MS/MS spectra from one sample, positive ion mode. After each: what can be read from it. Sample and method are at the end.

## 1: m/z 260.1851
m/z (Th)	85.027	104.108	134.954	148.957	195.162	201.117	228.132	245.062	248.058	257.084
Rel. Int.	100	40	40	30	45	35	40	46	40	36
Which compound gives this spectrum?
Not annotated. Retention time: 135 s.

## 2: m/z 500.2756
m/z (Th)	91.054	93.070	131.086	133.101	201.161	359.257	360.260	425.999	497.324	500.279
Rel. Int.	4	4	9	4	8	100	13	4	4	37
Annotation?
lysophosphatidylethanolamine; LPE 20:5; C25H42NO7P; [M+H]+. Retention time: 220 s.
Peak formulas, by exact mass: 500.279 precursor; 359.257 C23H35O3+; 133.101 C10H13+; 131.086 C10H11+; 93.070 C7H9+

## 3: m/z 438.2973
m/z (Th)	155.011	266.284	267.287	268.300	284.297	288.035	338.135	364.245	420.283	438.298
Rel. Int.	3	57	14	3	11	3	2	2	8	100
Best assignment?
C21H45NO6P+; most likely C21H44NO6P as [M+H]+. No structure assigned. Class: Glycerophospholipids. (p = 0.92). Retention time: 282 s.
Peak formulas, by exact mass: 438.298 precursor; 420.283 C21H43NO5P+ loss of H2O; 268.300 C18H38N+; 266.284 C18H36N+

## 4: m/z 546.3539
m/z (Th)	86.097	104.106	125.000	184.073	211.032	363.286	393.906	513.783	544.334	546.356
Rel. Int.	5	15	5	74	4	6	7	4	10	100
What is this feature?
Level 3: LPC 20:3 | C28H52NO7P | [M+H]+. Retention time: 271 s.
Peak formulas, by exact mass: 546.356 precursor; 363.286 C23H39O3+; 184.073 C5H15NO4P+; 125.000 C2H6O4P+; 104.106 C5H14NO+; 86.097 C5H12N+

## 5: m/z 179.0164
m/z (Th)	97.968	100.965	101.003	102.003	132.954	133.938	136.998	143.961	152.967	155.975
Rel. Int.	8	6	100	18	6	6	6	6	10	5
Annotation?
Ion formula C4H12NaO2S2+; adduct and structure open. This ion alone may not settle the call. (p = 0.96). Retention time: 56 s.
Peak formulas, by exact mass: 101.003 C2H6NaOS+ loss of C2H6OS

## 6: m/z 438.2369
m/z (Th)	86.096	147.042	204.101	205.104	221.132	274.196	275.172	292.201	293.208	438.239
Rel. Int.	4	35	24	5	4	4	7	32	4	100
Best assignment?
Level 3: C25H31N3O4 | [M+H]+ | Dicoumaroyl Spermidine or isomer | O=C(C=Cc1ccc(O)cc1)NCCCCNCCCNC(=O)C=Cc1ccc(O)cc1. (Benzenoids / Benzene and substituted derivatives). Retention time: 131 s.
Peak formulas, by exact mass: 438.239 precursor; 292.201 C16H26N3O2+; 275.172 C16H23N2O2+; 204.101 C12H14NO2+

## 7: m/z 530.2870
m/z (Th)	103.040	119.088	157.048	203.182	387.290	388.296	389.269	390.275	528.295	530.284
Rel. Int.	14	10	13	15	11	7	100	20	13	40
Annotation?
Ion formula C26H45NO8P+; adduct and structure open. Class: Glycerophospholipids. (p = 0.96). Retention time: 265 s.
Peak formulas, by exact mass: 530.284 precursor; 389.269 C24H37O4+; 387.290 C25H39O3+; 157.048 C7H9O4+; 103.040 C4H7O3+

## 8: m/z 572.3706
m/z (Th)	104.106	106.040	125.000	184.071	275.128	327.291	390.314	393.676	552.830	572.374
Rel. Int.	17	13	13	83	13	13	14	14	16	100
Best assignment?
lysophosphatidylcholine; LPC 22:4; C30H54NO7P; [M+H]+. Retention time: 293 s.
Peak formulas, by exact mass: 572.374 precursor; 275.128 C16H19O4+; 184.071 C5H15NO4P+; 125.000 C2H6O4P+; 106.040 C7H6O+•; 104.106 C5H14NO+

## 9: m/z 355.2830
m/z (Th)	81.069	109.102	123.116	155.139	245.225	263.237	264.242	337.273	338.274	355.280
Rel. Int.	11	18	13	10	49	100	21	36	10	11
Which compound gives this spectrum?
C21H39O4+; most likely C21H38O4 as [M+H]+. No structure assigned. Class: Fatty Acyls. (p = 0.95). Retention time: 367 s.
Peak formulas, by exact mass: 355.280 precursor; 337.273 C21H37O3+ loss of H2O; 263.237 C18H31O+ loss of C3H8O3; 245.225 C18H29+; 123.116 C9H15+; 81.069 C6H9+

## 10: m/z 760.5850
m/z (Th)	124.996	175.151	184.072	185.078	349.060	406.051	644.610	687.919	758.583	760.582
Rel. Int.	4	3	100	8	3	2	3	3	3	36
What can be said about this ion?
Level 3: PC 34:1 | C42H82NO8P | [M+H]+. Only the total of carbons and double bonds is known. Retention time: 360 s.
Peak formulas, by exact mass: 760.582 precursor; 184.072 C5H15NO4P+

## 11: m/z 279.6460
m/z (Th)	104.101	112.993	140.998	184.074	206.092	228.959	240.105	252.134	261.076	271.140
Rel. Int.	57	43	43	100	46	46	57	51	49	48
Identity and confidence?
No annotation. Retention time: 253 s.

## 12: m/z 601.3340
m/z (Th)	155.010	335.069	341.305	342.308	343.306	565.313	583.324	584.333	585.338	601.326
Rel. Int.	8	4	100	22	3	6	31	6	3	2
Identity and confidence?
[M+H]+ of LPI 18:0, C27H53O12P. (p = 0.94). Retention time: 330 s.
Peak formulas, by exact mass: 601.326 precursor; 583.324 C27H52O11P+ loss of H2O; 565.313 C27H50O10P+ loss of 2 H2O; 341.305 C21H41O3+; 155.010 C3H8O5P+

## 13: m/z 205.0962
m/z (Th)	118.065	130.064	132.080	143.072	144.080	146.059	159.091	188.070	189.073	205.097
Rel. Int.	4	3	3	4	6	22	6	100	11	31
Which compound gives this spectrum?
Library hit: Tryptophan; C11H12N2O2; [M+H]+; NC(Cc1c[nH]c2ccccc12)C(=O)O. Alternative with the same formula: O=C(O)CNCc1c[nH]c2ccccc12. (Organoheterocyclic compounds / Indoles and derivatives). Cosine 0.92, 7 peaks. Retention time: 108 s.
Peak formulas, by exact mass: 205.097 precursor; 188.070 C11H10NO2+ loss of NH3; 159.091 C10H11N2+ loss of CH2O2; 146.059 C9H8NO+ loss of C2H5NO; 144.080 C10H10N+ loss of CH3NO2; 132.080 C9H10N+ loss of C2H3NO2; 118.065 C8H8N+ loss of C3H5NO2

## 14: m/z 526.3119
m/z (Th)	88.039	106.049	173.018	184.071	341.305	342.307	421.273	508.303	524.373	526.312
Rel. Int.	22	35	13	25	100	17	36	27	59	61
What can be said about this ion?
[M+H]+ of LPS 18:0, C24H48NO9P. (p = 0.93). Retention time: 354 s.
Peak formulas, by exact mass: 526.312 precursor; 508.303 C24H47NO8P+ loss of H2O; 421.273 C21H42O6P+; 341.305 C21H41O3+; 184.071 C5H15NO4P+; 106.049 C3H8NO3+; 88.039 C3H6NO2+

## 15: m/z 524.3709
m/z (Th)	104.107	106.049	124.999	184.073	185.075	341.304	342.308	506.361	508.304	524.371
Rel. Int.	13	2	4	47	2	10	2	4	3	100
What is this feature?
Fragments are those of a lysophosphatidylcholine. Mass fits LPC 18:0, C26H54NO7P, as [M+H]+. Retention time: 326 s.
Peak formulas, by exact mass: 524.371 precursor; 506.361 C26H53NO6P+ loss of H2O; 341.304 C21H41O3+; 184.073 C5H15NO4P+; 124.999 C2H6O4P+; 106.049 C3H8NO3+; 104.107 C5H14NO+

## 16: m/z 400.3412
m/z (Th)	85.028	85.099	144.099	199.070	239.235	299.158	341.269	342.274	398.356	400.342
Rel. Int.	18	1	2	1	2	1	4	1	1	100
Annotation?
Ion formula C23H46NO4+; adduct and structure open. Class: Fatty Acyls. (p = 1.00). Retention time: 292 s.
Peak formulas, by exact mass: 400.342 precursor; 341.269 C20H37O4+ loss of C3H9N; 239.235 C16H31O+; 85.028 C4H5O2+

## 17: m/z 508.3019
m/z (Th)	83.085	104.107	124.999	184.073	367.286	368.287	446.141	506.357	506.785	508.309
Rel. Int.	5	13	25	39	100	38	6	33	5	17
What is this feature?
Ion formula C24H47NO8P+; adduct and structure open. Class: Glycerophospholipids. (p = 1.00). Retention time: 299 s.
Peak formulas, by exact mass: 184.073 C5H15NO4P+; 124.999 C2H6O4P+; 104.107 C5H14NO+; 83.085 C6H11+

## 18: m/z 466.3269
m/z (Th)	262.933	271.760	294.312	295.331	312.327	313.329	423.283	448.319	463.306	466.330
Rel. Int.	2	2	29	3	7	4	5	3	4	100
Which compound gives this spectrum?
Ion formula C23H49NO6P+; adduct and structure open. Class: Glycerophospholipids. (p = 0.95). Retention time: 343 s.
Peak formulas, by exact mass: 466.330 precursor; 448.319 C23H47NO5P+ loss of H2O; 423.283 C21H44O6P+ loss of C2H5N; 294.312 C20H40N+

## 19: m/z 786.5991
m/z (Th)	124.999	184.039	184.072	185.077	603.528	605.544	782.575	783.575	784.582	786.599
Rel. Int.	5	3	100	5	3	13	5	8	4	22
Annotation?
phosphatidylcholine; PC 36:2; C44H84NO8P; [M+H]+. Retention time: 344 s.
Peak formulas, by exact mass: 786.599 precursor; 605.544 C39H73O4+; 184.072 C5H15NO4P+; 124.999 C2H6O4P+

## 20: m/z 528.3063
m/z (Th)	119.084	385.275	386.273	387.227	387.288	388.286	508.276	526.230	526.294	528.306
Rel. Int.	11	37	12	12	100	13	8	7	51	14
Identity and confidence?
Level 3: LPE 22:5 | C27H46NO7P | [M+H]+. Retention time: 255 s.
Peak formulas, by exact mass: 528.306 precursor; 388.286 C24H38NO3+; 387.288 C25H39O3+; 387.227 C20H36O5P+

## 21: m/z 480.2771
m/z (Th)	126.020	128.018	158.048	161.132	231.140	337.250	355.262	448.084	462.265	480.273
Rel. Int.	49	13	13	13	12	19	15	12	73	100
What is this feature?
Ion formula C26H42NO5S+; adduct and structure open. Class: Steroids and steroid derivatives. (p = 0.94). Retention time: 155 s.
Peak formulas, by exact mass: 480.273 precursor; 462.265 C26H40NO4S+ loss of H2O; 355.262 C24H35O2+; 337.250 C24H33O+; 231.140 C12H23O2S+; 161.132 C12H17+; 126.020 C2H8NO3S+

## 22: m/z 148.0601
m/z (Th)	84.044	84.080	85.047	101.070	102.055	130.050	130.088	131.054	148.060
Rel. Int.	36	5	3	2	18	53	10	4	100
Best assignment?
glutamic acid, NC(CCC(=O)O)C(=O)O; C5H9NO4, [M+H]+. No standard was run. Class: Carboxylic acids and derivatives. (p = 0.93). Retention time: 17 s.
Possible structures for C5H9NO4 [M+H]+ (probability): glutamic acid, NC(CCC(=O)O)C(=O)O, p=93%; something else, p=7%
Peak formulas, by exact mass: 148.060 precursor; 130.050 C5H8NO3+ loss of H2O; 102.055 C4H8NO2+ loss of CH2O2; 84.044 C4H6NO+ loss of CH2O2 + H2O

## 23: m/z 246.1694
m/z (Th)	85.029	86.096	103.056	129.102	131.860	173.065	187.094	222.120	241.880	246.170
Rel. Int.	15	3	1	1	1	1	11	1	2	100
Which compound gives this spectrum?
Ion formula C12H24NO4+; adduct and structure open. (p = 0.99). Retention time: 119 s.
Peak formulas, by exact mass: 246.170 precursor; 86.096 C5H12N+; 85.029 C4H5O2+

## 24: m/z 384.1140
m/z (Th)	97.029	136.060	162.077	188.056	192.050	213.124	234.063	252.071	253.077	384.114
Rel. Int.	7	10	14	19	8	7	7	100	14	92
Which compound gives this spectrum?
[M+H]+ of C14H17N5O8. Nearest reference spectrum S-N6-succinyladenosine, C(O)C1OC(n2cnc3c(NC(CC(=O)O)C(=O)O)ncnc32)C(O)C1O; the fit is partial, so an isomer is as likely. Class: Nucleosides, nucleotides, and analogues / Purine nucleosides. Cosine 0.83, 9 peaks. Retention time: 103 s.
Peak formulas, by exact mass: 384.114 precursor; 252.071 C9H10N5O4+; 162.077 C7H8N5+; 97.029 C5H5O2+

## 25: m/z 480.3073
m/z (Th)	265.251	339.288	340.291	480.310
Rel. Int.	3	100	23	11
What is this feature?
Lipid: LPE 18:1 (C23H46NO7P, [M+H]+). Retention time: 272 s.
Peak formulas, by exact mass: 480.310 precursor; 339.288 C21H39O3+

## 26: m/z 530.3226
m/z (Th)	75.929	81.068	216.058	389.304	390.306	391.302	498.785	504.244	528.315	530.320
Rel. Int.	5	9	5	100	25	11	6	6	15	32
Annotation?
LPE 22:4, C27H48NO7P, [M+H]+; lysophosphatidylethanolamine by its class-specific fragments. Retention time: 280 s.
Peak formulas, by exact mass: 530.320 precursor; 389.304 C25H41O3+

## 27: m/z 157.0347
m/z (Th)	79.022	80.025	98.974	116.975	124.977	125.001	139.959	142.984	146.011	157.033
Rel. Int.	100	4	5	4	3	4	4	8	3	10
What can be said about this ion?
Ion formula C4H13O2S2+; adduct and structure open. (p = 0.98). Retention time: 57 s.
Peak formulas, by exact mass: 157.033 precursor; 79.022 C2H7OS+ loss of C2H6OS

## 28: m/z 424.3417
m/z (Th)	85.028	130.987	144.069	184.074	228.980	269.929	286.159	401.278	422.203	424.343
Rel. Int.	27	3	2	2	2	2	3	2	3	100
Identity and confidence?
Ion formula C25H46NO4+; adduct and structure open. Class: Fatty Acyls. (p = 0.95). Retention time: 275 s.
Peak formulas, by exact mass: 424.343 precursor; 85.028 C4H5O2+

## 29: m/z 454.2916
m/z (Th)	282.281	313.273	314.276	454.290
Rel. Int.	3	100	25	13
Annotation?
Level 3: LPE 16:0 | C21H44NO7P | [M+H]+. Retention time: 254 s.
Peak formulas, by exact mass: 454.290 precursor; 313.273 C19H37O3+

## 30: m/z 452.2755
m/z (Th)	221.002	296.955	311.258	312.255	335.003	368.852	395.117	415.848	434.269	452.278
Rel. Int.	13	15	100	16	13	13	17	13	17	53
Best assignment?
LPE 16:1, C21H42NO7P, [M+H]+; lysophosphatidylethanolamine by its class-specific fragments. Double-bond position and branching are not determined. Retention time: 233 s.
Peak formulas, by exact mass: 452.278 precursor; 311.258 C19H35O3+

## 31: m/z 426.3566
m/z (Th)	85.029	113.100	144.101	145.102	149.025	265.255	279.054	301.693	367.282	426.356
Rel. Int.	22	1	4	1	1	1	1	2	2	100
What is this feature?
CAR 18:1, C25H47NO4, [M+H]+; acylcarnitine by its class-specific fragments. Retention time: 309 s.
Peak formulas, by exact mass: 426.356 precursor; 367.282 C22H39O4+ loss of C3H9N; 144.101 C7H14NO2+; 85.029 C4H5O2+

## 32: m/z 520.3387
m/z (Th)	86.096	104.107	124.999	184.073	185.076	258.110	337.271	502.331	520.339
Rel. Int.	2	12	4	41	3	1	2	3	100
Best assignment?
[M+H]+ of LPC 18:2, C26H50NO7P (rule-based lipid annotation). Retention time: 251 s.
Peak formulas, by exact mass: 520.339 precursor; 502.331 C26H49NO6P+ loss of H2O; 337.271 C21H37O3+; 184.073 C5H15NO4P+; 124.999 C2H6O4P+; 104.107 C5H14NO+; 86.096 C5H12N+

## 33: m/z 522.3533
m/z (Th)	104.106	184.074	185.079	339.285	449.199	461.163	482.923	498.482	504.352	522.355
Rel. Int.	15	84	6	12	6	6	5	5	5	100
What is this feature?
[M+H]+ of LPC 18:1, C26H52NO7P (rule-based lipid annotation). Double-bond position and branching are not determined. Retention time: 297 s.
Peak formulas, by exact mass: 522.355 precursor; 104.106 C5H14NO+

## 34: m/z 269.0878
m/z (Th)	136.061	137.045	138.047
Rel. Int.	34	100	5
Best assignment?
Inosine, O=c1nc[nH]c2c1ncn2C1OC(CO)C(O)C1O; C10H12N4O5, [M+H]+. No standard was run. Class: Purine nucleosides. (p = 0.91). Retention time: 64 s.
Possible structures for C10H12N4O5 [M+H]+ (probability): Inosine, O=c1nc[nH]c2c1ncn2C1OC(CO)C(O)C1O, p=91%; something else, p=9%
Peak formulas, by exact mass: 137.045 C5H5N4O+ from *n1cnc2c(=O)nc[nH]c21; 136.061 C4H10NO4+

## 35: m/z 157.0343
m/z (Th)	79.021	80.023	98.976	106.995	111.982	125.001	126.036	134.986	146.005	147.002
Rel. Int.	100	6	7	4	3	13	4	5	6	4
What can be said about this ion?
Ion formula C4H13O2S2+; adduct and structure open. (p = 0.98). Retention time: 92 s.
Peak formulas, by exact mass: 79.021 C2H7OS+ loss of C2H6OS

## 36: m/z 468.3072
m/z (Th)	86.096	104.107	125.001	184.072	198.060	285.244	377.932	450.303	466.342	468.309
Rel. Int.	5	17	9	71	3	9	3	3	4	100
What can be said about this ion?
lysophosphatidylcholine; LPC 14:0; C22H46NO7P; [M+H]+. Retention time: 222 s.
Peak formulas, by exact mass: 468.309 precursor; 285.244 C20H31N+•; 184.072 C5H15NO4P+; 104.107 C5H14NO+; 86.096 C5H12N+

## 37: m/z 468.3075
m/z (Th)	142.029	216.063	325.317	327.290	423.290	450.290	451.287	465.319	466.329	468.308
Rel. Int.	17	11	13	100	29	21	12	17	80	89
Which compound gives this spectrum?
lysophosphatidylethanolamine; LPE 17:0; C22H46NO7P; [M+H]+. The spectrum gives chain length, not branching or attachment site. Retention time: 291 s.
Peak formulas, by exact mass: 468.308 precursor; 327.290 C20H39O3+; 216.063 C5H15NO6P+

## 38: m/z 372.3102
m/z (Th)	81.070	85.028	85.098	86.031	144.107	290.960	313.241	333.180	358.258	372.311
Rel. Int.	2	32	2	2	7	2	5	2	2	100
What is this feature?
Ion formula C21H42NO4+; adduct and structure open. Class: Fatty Acyls. (p = 0.97). Retention time: 240 s.
Peak formulas, by exact mass: 372.311 precursor; 85.028 C4H5O2+; 81.070 C6H9+

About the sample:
Organism: Mus musculus
Mass spectrometer: Bruker impact HD (Q-TOF)
Study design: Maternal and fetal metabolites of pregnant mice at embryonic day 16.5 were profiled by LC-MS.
Time: embryonic day 16.5
Title: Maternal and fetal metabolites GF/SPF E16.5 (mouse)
Tags: Fetomaternal, Germ-Free, Pregnancy, Microbiome
